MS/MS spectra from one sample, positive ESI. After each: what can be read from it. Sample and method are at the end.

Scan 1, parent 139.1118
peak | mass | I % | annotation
1 | 139.1117 | 100 | precursor
2 | 97.0654 | 79 | C6H9O+ (C3H6 lost)
3 | 93.0705 | 65 | C7H9+ (C2H6O lost)
4 | 121.1016 | 56 | C9H13+ (H2O lost)
5 | 81.0707 | 37 | C6H9+ (C3H6O lost)
6 | 83.0499 | 31 | C5H7O+ (C4H8 lost)
7 | 95.0498 | 25 | C6H7O+ (C3H8 lost)
8 | 95.0863 | 24 | C7H11+ (C2H4O lost)
9 | 69.0708 | 20 | C5H9+ (C4H6O lost)
10 | 79.0550 | 20 | C6H7+ (C3H8O lost)
-> Composition C9H15O+; not identified further. Estimated probability 1.00. It comes off at 787 s.

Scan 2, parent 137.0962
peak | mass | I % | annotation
1 | 95.0862 | 100 | C7H11+ (C2H2O lost)
2 | 81.0707 | 78 | C6H9+ (C3H4O lost)
3 | 137.0965 | 40 | precursor
4 | 109.1017 | 20 | C8H13+ (CO lost)
5 | 67.0551 | 20 | C5H7+ (C4H6O lost)
6 | 93.0706 | 19 | C7H9+ (C2H4O lost)
7 | 91.0549 | 12 | C7H7+ (C2H6O lost)
8 | 109.0652 | 11 | C7H9O+ (C2H4 lost)
9 | 79.0550 | 7 | C6H7+ (C3H6O lost)
10 | 95.0498 | 5 | C6H7O+ (C3H6 lost)
-> Composition C9H13O+; not identified further. Estimated probability 1.00. It comes off at 787 s.

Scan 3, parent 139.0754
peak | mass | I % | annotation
1 | 139.0757 | 100 | precursor
2 | 97.0654 | 13 | C6H9O+ (C2H2O lost)
3 | 93.0705 | 11 | C7H9+ (CH2O2 lost)
4 | 121.1016 | 10 | 
5 | 81.0706 | 6 | C6H9+ (C2H2O2 lost)
6 | 83.0498 | 6 | C5H7O+ (C3H4O lost)
7 | 95.0498 | 5 | C6H7O+ (C2H4O lost)
8 | 95.0862 | 5 | C7H11+ (CO2 lost)
9 | 69.0708 | 4 | C5H9+ (C3H2O2 lost)
10 | 79.0550 | 3 | C6H7+ (C2H4O2 lost)
-> Composition C8H11O2+; not identified further. Estimated probability 1.00. It comes off at 787 s.

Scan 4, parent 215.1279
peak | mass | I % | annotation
1 | 123.0809 | 100 | C8H11O+ (C3H8O3 lost)
2 | 97.0655 | 95 | C6H9O+
3 | 121.1018 | 30 | C9H13+ (C2H6O4 lost)
4 | 95.0862 | 27 | C7H11+
5 | 99.0447 | 23 | C5H7O2+
6 | 109.1018 | 10 | C8H13+
7 | 69.0708 | 9 | C5H9+
8 | 57.0345 | 9 | C3H5O+
9 | 81.0707 | 8 | C6H9+
10 | 79.0550 | 8 | C6H7+
-> Likely formula C11H18O4 ([M+H]+, ion C11H19O4+). Estimated probability 0.93. It comes off at 788 s.

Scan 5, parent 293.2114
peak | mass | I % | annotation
1 | 151.1121 | 100 | C10H15O+
2 | 95.0862 | 39 | C7H11+
3 | 123.0809 | 36 | C8H11O+
4 | 275.2010 | 35 | C18H27O2+ (H2O lost)
5 | 121.1016 | 33 | C9H13+
6 | 95.0498 | 32 | C6H7O+
7 | 81.0706 | 32 | C6H9+
8 | 119.0860 | 31 | C9H11+
9 | 107.0861 | 29 | C8H11+
10 | 93.0705 | 29 | C7H9+
-> Composition C18H29O3+; not identified further. Estimated probability 1.00. It comes off at 789 s.

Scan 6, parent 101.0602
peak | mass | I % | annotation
1 | 55.0552 | 100 | C4H7+ (CH2O2 lost)
2 | 83.0499 | 89 | C5H7O+ (H2O lost)
3 | 101.0603 | 44 | precursor
4 | 59.0501 | 29 | C3H7O+ (C2H2O lost)
5 | 59.0613 | 6 | 
6 | 53.0396 | 3 | 
7 | 60.0454 | 3 | 
-> Composition C5H9O2+; not identified further. Likely class: Lactones. Estimated probability 1.00. It comes off at 789 s.

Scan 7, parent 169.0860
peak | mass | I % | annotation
1 | 109.0653 | 100 | C7H9O+ (C2H4O2 lost)
2 | 81.0706 | 47 | C6H9+ (C3H4O3 lost)
3 | 123.0809 | 37 | C8H11O+ (CH2O2 lost)
4 | 109.1017 | 35 | 
5 | 107.0861 | 30 | C8H11+ (CH2O3 lost)
6 | 123.1173 | 24 | 
7 | 95.0862 | 21 | C7H11+ (C2H2O3 lost)
8 | 69.0708 | 21 | C5H9+
9 | 111.0445 | 20 | C6H7O2+ (C3H6O lost)
10 | 151.1122 | 15 | 
-> Composition C9H13O3+; not identified further. Estimated probability 0.99. It comes off at 791 s.

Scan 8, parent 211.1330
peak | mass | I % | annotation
1 | 151.1121 | 100 | C10H15O+ (C2H4O2 lost)
2 | 147.1172 | 31 | C11H15+ (CH2O2 + H2O lost)
3 | 193.1229 | 20 | C12H17O2+ (H2O lost)
4 | 119.0860 | 16 | C9H11+ (C3H8O3 lost)
5 | 175.1123 | 14 | C12H15O+ (2 H2O lost)
6 | 133.1016 | 12 | C10H13+ (C2H6O3 lost)
7 | 123.0809 | 12 | C8H11O+ (C4H8O2 lost)
8 | 107.0861 | 12 | C8H11+
9 | 123.1172 | 11 | C9H15+ (C3H4O3 lost)
10 | 165.1278 | 11 | C11H17O+ (CH2O2 lost)
-> Likely formula C12H18O3 ([M+H]+, ion C12H19O3+). Estimated probability 0.85. It comes off at 792 s.

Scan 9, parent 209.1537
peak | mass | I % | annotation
1 | 109.0653 | 100 | C7H9O+
2 | 191.1434 | 78 | C13H19O+ (H2O lost)
3 | 173.1329 | 57 | C13H17+ (2 H2O lost)
4 | 135.0807 | 46 | C9H11O+ (C4H10O lost)
5 | 109.1018 | 43 | C8H13+
6 | 131.0859 | 38 | C10H11+ (C3H10O2 lost)
7 | 209.1537 | 36 | precursor
8 | 107.0860 | 35 | C8H11+
9 | 95.0862 | 30 | C7H11+
10 | 149.0964 | 28 | C10H13O+ (C3H8O lost)
-> Composition C13H21O2+; not identified further. Estimated probability 1.00. It comes off at 792 s.

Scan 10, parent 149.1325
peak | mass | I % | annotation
1 | 149.1328 | 100 | precursor
2 | 107.0862 | 65 | C8H11+ (C3H6 lost)
3 | 93.0706 | 64 | C7H9+ (C4H8 lost)
4 | 121.1017 | 38 | C9H13+ (C2H4 lost)
5 | 79.0549 | 20 | C6H7+ (C5H10 lost)
6 | 81.0706 | 19 | C6H9+ (C5H8 lost)
7 | 91.0549 | 17 | C7H7+ (C4H10 lost)
8 | 73.0656 | 16 | 
9 | 131.0495 | 13 | 
10 | 69.0708 | 12 | C5H9+ (C6H8 lost)
-> Composition C11H17+; not identified further. Estimated probability 1.00. It comes off at 792 s.

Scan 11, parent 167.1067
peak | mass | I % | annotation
1 | 121.1016 | 100 | C9H13+ (CH2O2 lost)
2 | 107.0861 | 95 | C8H11+ (C2H4O2 lost)
3 | 167.1071 | 63 | precursor
4 | 139.1122 | 54 | C9H15O+ (CO lost)
5 | 93.0706 | 45 | C7H9+ (C3H6O2 lost)
6 | 123.1173 | 40 | C9H15+ (CO2 lost)
7 | 149.1328 | 40 | 
8 | 81.0707 | 39 | C6H9+ (C4H6O2 lost)
9 | 111.0446 | 35 | C6H7O2+ (C4H8 lost)
10 | 149.0965 | 34 | C10H13O+ (H2O lost)
-> Composition C10H15O2+; not identified further. Estimated probability 1.00. It comes off at 793 s.

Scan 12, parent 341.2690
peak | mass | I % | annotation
1 | 95.0862 | 100 | C7H11+
2 | 81.0706 | 89 | C6H9+
3 | 109.1017 | 88 | C8H13+
4 | 121.1016 | 70 | C9H13+
5 | 123.1173 | 64 | C9H15+
6 | 137.1328 | 59 | C10H17+
7 | 135.1172 | 55 | C10H15+
8 | 149.1329 | 47 | C11H17+
9 | 107.0861 | 46 | C8H11+
10 | 111.0810 | 34 | C7H11O+
-> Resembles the [M+H]+ spectrum of S-Methoprene (COC(C)(C)CCCC(C)C=CC=C(C)CC(=O)OC(C)C, m/z 311.2581); the precursor differs by +CH2O. (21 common, 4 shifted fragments) Likely C20H36O4, observed as [M+H]+. The scaffold is a hypothesis. It comes off at 793 s.

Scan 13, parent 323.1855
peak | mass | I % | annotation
1 | 305.1754 | 100 | C18H25O4+ (H2O lost)
2 | 287.1650 | 86 | C18H23O3+ (2 H2O lost)
3 | 149.0600 | 59 | C9H9O2+
4 | 95.0861 | 52 | C7H11+
5 | 109.1017 | 45 | C8H13+
6 | 81.0706 | 41 | C6H9+
7 | 123.1172 | 34 | C9H15+
8 | 121.1015 | 34 | C9H13+
9 | 123.0808 | 34 | C8H11O+
10 | 178.1228 | 31 | 
-> Composition C18H27O5+; not identified further. Estimated probability 1.00. It comes off at 794 s.

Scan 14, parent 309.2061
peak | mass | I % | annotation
1 | 123.0809 | 100 | C8H11O+
2 | 93.0705 | 57 | C7H9+
3 | 273.1857 | 55 | C18H25O2+ (2 H2O lost)
4 | 291.1965 | 45 | C18H27O3+ (H2O lost)
5 | 251.1281 | 38 | 
6 | 81.0706 | 33 | C6H9+
7 | 95.0862 | 29 | C7H11+
8 | 121.1016 | 29 | C9H13+
9 | 107.0861 | 27 | C8H11+
10 | 109.1017 | 27 | C8H13+
-> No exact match. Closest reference: FA 18:2;O3 ([M+H-2H2O]+ 293.2111), shifted by +15.9949 (+O). (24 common, 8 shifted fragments) That gives C18H29O4+. The scaffold is a hypothesis. It comes off at 794 s.

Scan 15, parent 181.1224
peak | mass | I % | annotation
1 | 121.1016 | 100 | C9H13+ (C2H4O2 lost)
2 | 123.0809 | 89 | C8H11O+ (C3H6O lost)
3 | 135.0808 | 76 | C9H11O+ (C2H6O lost)
4 | 163.0758 | 40 | 
5 | 99.0447 | 35 | C5H7O2+ (C6H10 lost)
6 | 107.0860 | 25 | C8H11+ (C3H6O2 lost)
7 | 93.0706 | 22 | C7H9+ (C4H8O2 lost)
8 | 181.1226 | 22 | precursor
9 | 121.0654 | 19 | C8H9O+ (C3H8O lost)
10 | 135.1173 | 19 | C10H15+ (CH2O2 lost)
-> Composition C11H17O2+; not identified further. Estimated probability 1.00. It comes off at 794 s.

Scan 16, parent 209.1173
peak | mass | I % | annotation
1 | 139.0392 | 100 | C7H7O3+ (C5H10 lost)
2 | 149.0964 | 53 | C10H13O+ (C2H4O2 lost)
3 | 109.0653 | 28 | C7H9O+
4 | 97.0290 | 23 | C5H5O2+
5 | 191.1435 | 19 | 
6 | 131.0859 | 16 | C10H11+ (C2H6O3 lost)
7 | 107.0861 | 14 | C8H11+
8 | 173.1329 | 14 | 
9 | 121.1016 | 14 | C9H13+ (C3H4O3 lost)
10 | 93.0705 | 12 | C7H9+
-> Composition C12H17O3+; not identified further. Estimated probability 0.98. It comes off at 795 s.

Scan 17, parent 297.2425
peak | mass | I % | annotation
1 | 113.0965 | 100 | C7H13O+
2 | 95.0861 | 71 | C7H11+
3 | 81.0705 | 68 | C6H9+
4 | 85.1018 | 63 | C6H13+
5 | 279.2323 | 62 | C18H31O2+ (H2O lost)
6 | 149.1327 | 62 | C11H17+
7 | 133.1014 | 40 | C10H13+
8 | 67.0550 | 40 | C5H7+
9 | 109.1016 | 34 | C8H13+
10 | 147.1170 | 29 | C11H15+
-> Likely formula C18H32O3 ([M+H]+, ion C18H33O3+). Likely class: Fatty Acyls. Estimated probability 0.70. It comes off at 795 s.

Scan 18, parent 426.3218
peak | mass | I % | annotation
1 | 355.2635 | 100 | C24H35O2+ (H9NO3 lost)
2 | 337.2527 | 24 | C24H33O+ (H11NO4 lost)
3 | 159.1172 | 21 | C12H15+
4 | 373.2742 | 16 | C24H37O3+ (2 H2O + NH3 lost)
5 | 161.1327 | 12 | C12H17+
6 | 147.1171 | 9 | C11H15+
7 | 319.2421 | 9 | 
8 | 173.1328 | 8 | C13H17+
9 | 354.2518 | 7 | 
10 | 109.1017 | 7 | C8H13+
-> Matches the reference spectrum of cholic acid. Formula C24H40O5, ion [M+NH4]+, structure CC(CCC(=O)O)C1CCC2C3C(O)CC4CC(O)CCC4(C)C3CC(O)C12C. Belongs to Lipids and lipid-like molecules > Steroids and steroid derivatives. It comes off at 796 s.

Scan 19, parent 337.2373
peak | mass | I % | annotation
1 | 95.0861 | 100 | C7H11+
2 | 107.0861 | 84 | C8H11+
3 | 81.0706 | 78 | C6H9+
4 | 109.1017 | 70 | C8H13+
5 | 149.1328 | 61 | C11H17+
6 | 121.1016 | 57 | C9H13+
7 | 69.0707 | 54 | C5H9+
8 | 123.1173 | 49 | C9H15+
9 | 135.1171 | 45 | C10H15+
10 | 93.0705 | 44 | C7H9+
-> Composition C20H33O4+; not identified further. Estimated probability 1.00. It comes off at 798 s.

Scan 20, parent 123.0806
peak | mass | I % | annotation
1 | 123.0809 | 100 | precursor
2 | 81.0706 | 28 | C6H9+ (C2H2O lost)
3 | 79.0550 | 14 | C6H7+ (C2H4O lost)
4 | 95.0498 | 10 | C6H7O+ (C2H4 lost)
5 | 67.0551 | 9 | C5H7+ (C3H4O lost)
6 | 95.0862 | 9 | C7H11+ (CO lost)
7 | 105.0340 | 2 | 
8 | 105.0704 | 2 | C8H9+ (H2O lost)
9 | 93.0707 | 1 | C7H9+ (CH2O lost)
10 | 55.0552 | 1 | C4H7+ (C4H4O lost)
-> Composition C8H11O+; not identified further. Estimated probability 1.00. It comes off at 798 s.

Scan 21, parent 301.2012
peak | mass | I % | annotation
1 | 139.0757 | 100 | C8H11O2+
2 | 201.1644 | 79 | C15H21+
3 | 95.0862 | 78 | C7H11+
4 | 237.1854 | 67 | C15H25O2+ (CH2O2 + H2O lost)
5 | 109.1017 | 67 | C8H13+
6 | 153.0914 | 58 | C9H13O2+
7 | 81.0707 | 55 | C6H9+
8 | 265.1804 | 51 | C16H25O3+ (2 H2O lost)
9 | 219.1750 | 46 | C15H23O+ (CH6O4 lost)
10 | 247.1699 | 32 | C16H23O2+ (3 H2O lost)
-> Likely formula C16H28O5 ([M+H]+, ion C16H29O5+). Estimated probability 0.98. It comes off at 798 s.
Chance of each structure for C16H28O5 [M+H]+: O=C(O)CCCCCCCC(=O)CCCCCCC(=O)O (in silico): 11%; something else: 89%

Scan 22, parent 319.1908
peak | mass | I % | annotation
1 | 165.0915 | 100 | C10H13O2+
2 | 203.1074 | 81 | C13H15O2+
3 | 163.0758 | 55 | C10H11O2+
4 | 97.1019 | 37 | C7H13+
5 | 177.0915 | 33 | C11H13O2+
6 | 301.1806 | 26 | C19H25O3+ (H2O lost)
7 | 109.1018 | 23 | C8H13+
8 | 95.0863 | 22 | C7H11+
9 | 149.0966 | 19 | C10H13O+
10 | 191.1073 | 18 | C12H15O2+
-> Composition C19H27O4+; not identified further. Estimated probability 0.99. It comes off at 799 s.

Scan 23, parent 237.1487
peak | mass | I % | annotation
1 | 179.1070 | 100 | C11H15O2+ (C3H6O lost)
2 | 137.0964 | 49 | C9H13O+
3 | 159.1172 | 32 | C12H15+ (C2H6O3 lost)
4 | 123.0809 | 24 | C8H11O+
5 | 177.1279 | 18 | C12H17O+ (C2H4O2 lost)
6 | 95.0861 | 16 | C7H11+
7 | 135.1172 | 14 | C10H15+
8 | 119.0860 | 10 | C9H11+
9 | 109.1017 | 9 | C8H13+
10 | 161.0964 | 8 | C11H13O+ (C3H8O2 lost)
-> Likely formula C14H20O3 ([M+H]+, ion C14H21O3+). Estimated probability 0.86. It comes off at 799 s.
Chance of each structure for C14H20O3 [M+H]+: CC(=O)C=C(C)C12OOC(C=C1C)CC2(C)C: 39%; CC(=O)C=C(C)C12OC1(C)C1OC1CC2(C)C: 7%; CC(=O)C=CC12OC1(C)C1(CCC2(C)C)CO1: 5%; something else: 49%

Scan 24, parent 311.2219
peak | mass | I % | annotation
1 | 275.2013 | 100 | C18H27O2+ (2 H2O lost)
2 | 125.0965 | 75 | C8H13O+
3 | 107.0861 | 61 | C8H11+
4 | 293.2117 | 60 | C18H29O3+ (H2O lost)
5 | 123.0809 | 47 | C8H11O+
6 | 95.0862 | 43 | C7H11+
7 | 97.0655 | 41 | C6H9O+
8 | 109.1017 | 38 | C8H13+
9 | 81.0706 | 38 | C6H9+
10 | 99.0810 | 35 | C6H11O+
-> Composition C18H31O4+; not identified further. Likely class: Fatty Acyls. Estimated probability 1.00. It comes off at 799 s.

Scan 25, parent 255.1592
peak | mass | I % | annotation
1 | 179.1070 | 100 | C11H15O2+ (C3H8O2 lost)
2 | 137.0964 | 31 | C9H13O+
3 | 177.1278 | 25 | C12H17O+ (C2H6O3 lost)
4 | 159.1172 | 24 | C12H15+ (C2H8O4 lost)
5 | 123.0809 | 16 | C8H11O+
6 | 219.1384 | 11 | C14H19O2+ (2 H2O lost)
7 | 237.1482 | 10 | 
8 | 95.0861 | 10 | C7H11+
9 | 135.1171 | 10 | C10H15+
10 | 109.1017 | 9 | C8H13+
-> Composition C14H23O4+; not identified further. Estimated probability 1.00. It comes off at 799 s.

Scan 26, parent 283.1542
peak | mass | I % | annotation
1 | 95.0862 | 100 | C7H11+
2 | 123.0808 | 93 | C8H11O+
3 | 97.0654 | 68 | C6H9O+
4 | 81.0706 | 58 | C6H9+
5 | 109.1017 | 57 | C8H13+
6 | 89.0604 | 52 | C4H9O2+
7 | 99.0447 | 43 | C5H7O2+
8 | 121.1016 | 43 | C9H13+
9 | 137.0963 | 38 | C9H13O+
10 | 125.0601 | 38 | C7H9O2+
-> Likely formula C15H22O5 ([M+H]+, ion C15H23O5+). Estimated probability 0.94. It comes off at 800 s.
Chance of each structure for C15H22O5 [M+H]+: artemisinin, CC1CCC2C(C)C(=O)OC3OC4(C)CCC1C32OO4: 11%; CC(C=CC1(O)C2(C)COC1(C)CC(O)C2)=CC(=O)O: 5%; something else: 84%

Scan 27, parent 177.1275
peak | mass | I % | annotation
1 | 159.1170 | 100 | C12H15+ (H2O lost)
2 | 177.1276 | 90 | precursor
3 | 121.1015 | 85 | C9H13+ (C3H4O lost)
4 | 107.0860 | 45 | C8H11+ (C4H6O lost)
5 | 135.1169 | 44 | C10H15+ (C2H2O lost)
6 | 95.0861 | 33 | C7H11+ (C5H6O lost)
7 | 93.0705 | 32 | C7H9+ (C5H8O lost)
8 | 81.0706 | 24 | C6H9+ (C6H8O lost)
9 | 119.0860 | 24 | C9H11+ (C3H6O lost)
10 | 131.0858 | 22 | C10H11+ (C2H6O lost)
-> Composition C12H17O+; not identified further. Estimated probability 1.00. It comes off at 801 s.

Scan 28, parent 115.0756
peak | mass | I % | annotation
1 | 69.0707 | 100 | C5H9+ (CH2O2 lost)
2 | 97.0654 | 43 | C6H9O+ (H2O lost)
3 | 55.0552 | 18 | C4H7+ (C2H4O2 lost)
4 | 73.0656 | 18 | C4H9O+ (C2H2O lost)
5 | 115.0759 | 17 | precursor
6 | 57.0345 | 8 | C3H5O+ (C3H6O lost)
7 | 59.0501 | 7 | C3H7O+ (C3H4O lost)
8 | 70.0660 | 6 | 
9 | 97.0290 | 5 | 
10 | 79.0551 | 4 | C6H7+ (2 H2O lost)
-> Likely formula C6H10O2 ([M+H]+, ion C6H11O2+). Likely class: Lactones. Estimated probability 0.99. It comes off at 801 s.

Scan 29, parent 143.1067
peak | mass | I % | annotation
1 | 97.1018 | 100 | C7H13+ (CH2O2 lost)
2 | 97.0654 | 94 | C6H9O+ (C2H6O lost)
3 | 83.0499 | 90 | C5H7O+ (C3H8O lost)
4 | 69.0707 | 80 | C5H9+ (C3H6O2 lost)
5 | 55.0552 | 71 | C4H7+ (C4H8O2 lost)
6 | 125.0602 | 56 | 
7 | 83.0863 | 52 | C6H11+ (C2H4O2 lost)
8 | 85.0655 | 35 | C5H9O+ (C3H6O lost)
9 | 125.0964 | 34 | C8H13O+ (H2O lost)
10 | 143.1069 | 25 | precursor
-> Composition C8H15O2+; not identified further. Estimated probability 1.00. It comes off at 801 s.

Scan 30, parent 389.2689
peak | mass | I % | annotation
1 | 353.2482 | 100 | C24H33O2+ (2 H2O lost)
2 | 335.2377 | 61 | C24H31O+ (3 H2O lost)
3 | 371.2588 | 35 | C24H35O3+ (H2O lost)
4 | 307.2427 | 29 | C23H31+ (CH6O4 lost)
5 | 317.2270 | 26 | C24H29+ (H8O4 lost)
6 | 213.1642 | 25 | C16H21+
7 | 227.1436 | 24 | C16H19O+
8 | 159.1172 | 23 | C12H15+
9 | 199.1487 | 22 | C15H19+
10 | 325.2532 | 22 | C23H33O+ (CH2O2 + H2O lost)
-> Composition C24H37O4+; not identified further. Likely class: Steroids and steroid derivatives. Estimated probability 1.00. It comes off at 802 s.

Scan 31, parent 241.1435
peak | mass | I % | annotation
1 | 109.1017 | 100 | C8H13+
2 | 121.1017 | 84 | C9H13+
3 | 123.0809 | 76 | C8H11O+
4 | 95.0862 | 72 | C7H11+
5 | 81.0706 | 53 | C6H9+
6 | 135.1172 | 37 | C10H15+
7 | 195.1387 | 31 | C12H19O2+ (CH2O2 lost)
8 | 163.1120 | 29 | C11H15O+ (C2H6O3 lost)
9 | 67.0552 | 27 | C5H7+
10 | 107.0860 | 26 | C8H11+
-> Likely formula C13H20O4 ([M+H]+, ion C13H21O4+). Estimated probability 0.77. It comes off at 802 s.

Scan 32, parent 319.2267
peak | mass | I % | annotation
1 | 163.0757 | 100 | C10H11O2+
2 | 255.2114 | 61 | C19H27+ (CH2O2 + H2O lost)
3 | 273.2220 | 58 | C19H29O+ (CH2O2 lost)
4 | 165.0915 | 55 | C10H13O2+
5 | 319.2279 | 40 | precursor
6 | 95.0862 | 33 | C7H11+
7 | 203.1075 | 32 | C13H15O2+
8 | 109.1018 | 29 | C8H13+
9 | 301.2172 | 27 | C20H29O2+ (H2O lost)
10 | 121.1017 | 26 | C9H13+
-> Composition C20H31O3+; not identified further. Estimated probability 1.00. It comes off at 802 s.

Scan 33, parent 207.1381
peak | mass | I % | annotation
1 | 69.0343 | 100 | C4H5O+
2 | 149.1327 | 23 | C11H17+ (C2H2O2 lost)
3 | 139.1120 | 21 | C9H15O+ (C4H4O lost)
4 | 151.0757 | 11 | C9H11O2+ (C4H8 lost)
5 | 207.1380 | 9 | precursor
6 | 189.1644 | 9 | 
7 | 147.1171 | 8 | C11H15+ (C2H4O2 lost)
8 | 119.0860 | 7 | C9H11+ (C4H8O2 lost)
9 | 133.1014 | 5 | C10H13+ (C3H6O2 lost)
10 | 107.0860 | 5 | C8H11+
-> Composition C13H19O2+; not identified further. Estimated probability 1.00. It comes off at 802 s.

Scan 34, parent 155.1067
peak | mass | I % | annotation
1 | 109.1017 | 100 | C8H13+ (CH2O2 lost)
2 | 95.0862 | 75 | C7H11+ (C2H4O2 lost)
3 | 155.1070 | 36 | precursor
4 | 137.0964 | 35 | C9H13O+ (H2O lost)
5 | 67.0551 | 32 | C5H7+ (C4H8O2 lost)
6 | 97.0654 | 29 | C6H9O+ (C3H6O lost)
7 | 81.0706 | 25 | C6H9+ (C3H6O2 lost)
8 | 109.0655 | 9 | C7H9O+ (C2H6O lost)
9 | 99.0446 | 8 | C5H7O2+ (C4H8 lost)
10 | 95.0498 | 7 | C6H7O+ (C3H8O lost)
-> Likely formula C9H14O2 ([M+H]+, ion C9H15O2+). Estimated probability 0.82. It comes off at 803 s.
Chance of each structure for C9H14O2 [M+H]+: 5-pent-1-enyloxolan-2-one, CCCC=CC1CCC(=O)O1: 21%; something else: 79%

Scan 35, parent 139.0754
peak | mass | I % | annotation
1 | 139.0757 | 100 | precursor
2 | 97.0654 | 15 | C6H9O+ (C2H2O lost)
3 | 93.0705 | 15 | C7H9+ (CH2O2 lost)
4 | 121.1016 | 12 | 
5 | 95.0497 | 11 | C6H7O+ (C2H4O lost)
6 | 83.0499 | 10 | C5H7O+ (C3H4O lost)
7 | 121.0652 | 7 | C8H9O+ (H2O lost)
8 | 69.0708 | 7 | C5H9+ (C3H2O2 lost)
9 | 95.0862 | 6 | C7H11+ (CO2 lost)
10 | 69.0344 | 6 | C4H5O+ (C4H6O lost)
-> Likely formula C8H10O2 ([M+H]+, ion C8H11O2+). Estimated probability 0.96. It comes off at 803 s.

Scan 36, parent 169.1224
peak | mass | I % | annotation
1 | 109.0654 | 100 | C7H9O+ (C3H8O lost)
2 | 109.1017 | 75 | C8H13+ (C2H4O2 lost)
3 | 107.0861 | 66 | C8H11+ (C2H6O2 lost)
4 | 81.0707 | 63 | C6H9+ (C4H8O2 lost)
5 | 123.1173 | 51 | C9H15+ (CH2O2 lost)
6 | 151.1122 | 50 | C10H15O+ (H2O lost)
7 | 95.0862 | 47 | C7H11+ (C3H6O2 lost)
8 | 69.0708 | 43 | C5H9+
9 | 123.0810 | 39 | C8H11O+ (C2H6O lost)
10 | 133.1015 | 38 | C10H13+ (2 H2O lost)
-> Composition C10H17O2+; not identified further. Estimated probability 1.00. It comes off at 803 s.

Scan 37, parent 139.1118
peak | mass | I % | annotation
1 | 139.1121 | 100 | precursor
2 | 97.0654 | 57 | C6H9O+ (C3H6 lost)
3 | 93.0705 | 53 | C7H9+ (C2H6O lost)
4 | 83.0499 | 38 | C5H7O+ (C4H8 lost)
5 | 95.0498 | 36 | C6H7O+ (C3H8 lost)
6 | 121.1017 | 35 | C9H13+ (H2O lost)
7 | 95.0862 | 26 | C7H11+ (C2H4O lost)
8 | 69.0707 | 24 | C5H9+ (C4H6O lost)
9 | 69.0344 | 22 | C4H5O+ (C5H10 lost)
10 | 121.0652 | 22 | 
-> Composition C9H15O+; not identified further. Possibly formed in the source. Estimated probability 1.00. It comes off at 803 s.

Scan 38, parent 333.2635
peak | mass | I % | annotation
1 | 81.0705 | 100 | C6H9+
2 | 95.0861 | 95 | C7H11+
3 | 279.2322 | 77 | C18H31O2+ (3 H2O lost)
4 | 109.1016 | 52 | C8H13+
5 | 67.0550 | 51 | C5H7+
6 | 123.1171 | 45 | C9H15+
7 | 121.1015 | 32 | C9H13+
8 | 261.2217 | 29 | C18H29O+ (H8O4 lost)
9 | 137.1327 | 28 | C10H17+
10 | 135.1171 | 22 | C10H15+
-> Likely formula C18H36O5 ([M+H]+, ion C18H37O5+). Likely class: Fatty Acyls. Estimated probability 0.98. It comes off at 804 s.
Chance of each structure for C18H36O5 [M+H]+: CCCCCC(O)C(O)CC(O)CCCCCCCCC(=O)O (in silico): 5%; 9,10,13-trihydroxystearic acid, CCCCCC(O)CCC(O)C(O)CCCCCCCC(=O)O: 4%; 9,12,13-trihydroxyoctadecanoic acid, CCCCCC(O)C(O)CCC(O)CCCCCCCC(=O)O (in silico): 3%; something else: 88%

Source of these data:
Organism or sample type: Mus musculus
MS platform: Q-Exactive
Study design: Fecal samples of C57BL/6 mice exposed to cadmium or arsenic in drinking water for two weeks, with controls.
This injection: method: nanoLC Q-Exactive positive DDA; medium: drinking water; strain: C57BL/6; time: 2 weeks exposure; material: feces
Data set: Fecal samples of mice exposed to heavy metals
